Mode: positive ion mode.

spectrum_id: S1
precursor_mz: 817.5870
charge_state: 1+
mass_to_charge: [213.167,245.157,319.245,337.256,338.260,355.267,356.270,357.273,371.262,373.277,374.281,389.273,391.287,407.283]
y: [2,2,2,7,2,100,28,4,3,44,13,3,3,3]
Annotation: Main product ions: 373.277 C24H37O3+, 355.267 C24H35O2+, 337.256 C24H33O+. Composition C48H81O10+; not identified further. (p = 1.00). Retention time: 4.5 min.
Candidates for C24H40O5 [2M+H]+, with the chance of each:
  cholic acid, CC(CCC(=O)O)C1CCC2C3C(O)CC4CC(O)CCC4(C)C3CC(O)C12C (0.30)
  something else (0.70)

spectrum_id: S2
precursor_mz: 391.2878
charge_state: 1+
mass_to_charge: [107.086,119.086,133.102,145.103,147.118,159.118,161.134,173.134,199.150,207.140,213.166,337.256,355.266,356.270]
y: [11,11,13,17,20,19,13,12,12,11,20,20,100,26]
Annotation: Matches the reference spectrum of cholic acid. Formula C24H40O5, ion [M+H-H2O]+, structure C1(C(C)CCC(=O)O)CCC2C3C(O)CC4CC(O)CCC4(C)C3CC(O)C12C. Could also be 3a,4b,7a-trihydroxy-5b-cholanoic acid (CC(CCC(=O)O)C1CCC2C3C(O)CC4C(O)C(O)CCC4(C)C3CCC12C). Retention time: 4.5 min.

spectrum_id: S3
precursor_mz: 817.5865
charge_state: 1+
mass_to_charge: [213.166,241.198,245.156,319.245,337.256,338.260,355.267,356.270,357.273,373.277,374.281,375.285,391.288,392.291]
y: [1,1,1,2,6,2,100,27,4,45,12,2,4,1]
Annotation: Fragments: 373.277 C24H37O3+, 355.267 C24H35O2+. Composition C48H81O10+; not identified further. (p = 1.00). Retention time: 4.5 min.
Candidates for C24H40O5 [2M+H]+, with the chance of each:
  cholic acid, CC(CCC(=O)O)C1CCC2C3C(O)CC4CC(O)CCC4(C)C3CC(O)C12C (0.30)
  something else (0.70)

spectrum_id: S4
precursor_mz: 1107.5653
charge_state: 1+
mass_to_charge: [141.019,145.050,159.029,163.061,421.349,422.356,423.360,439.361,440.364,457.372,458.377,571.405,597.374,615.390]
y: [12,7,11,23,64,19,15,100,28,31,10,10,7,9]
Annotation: Level 3: C53H86O24 | [M+H]+ | CC1(C)CC2C3=CCC4C5(C)CCC(OC6OC(C(=O)O)C(O)C(O)C6OC6OC(CO)C(O)C(O)C6O)C(C)(CO)C5CCC4(C)C3(C)CCC2(C)C(OC2OCC(O)C(OC3OC(CO)C(O)C(O)C3O)C2O)C1O or isomer. Retention time: 4.5 min.

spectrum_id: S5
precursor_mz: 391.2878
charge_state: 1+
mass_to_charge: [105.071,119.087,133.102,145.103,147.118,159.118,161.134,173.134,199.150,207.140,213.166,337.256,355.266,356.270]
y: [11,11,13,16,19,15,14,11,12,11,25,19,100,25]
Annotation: Fragments: 355.266 C24H35O2+, 213.166 C16H21+. Neutral formula C24H40O5 ([M+H-H2O]+); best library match cholic acid, SMILES C1CC2(C)C(CC1O)CC(O)C1C2CC(O)C2(C)C(C(C)CCC(=O)O)CCC12. Retention time: 4.6 min.

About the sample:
Organism: Acinonyx jubatus
Instrument: maXis
Sample metadata: treatment: Special Beef diet; health: healthy; material: feces
Title: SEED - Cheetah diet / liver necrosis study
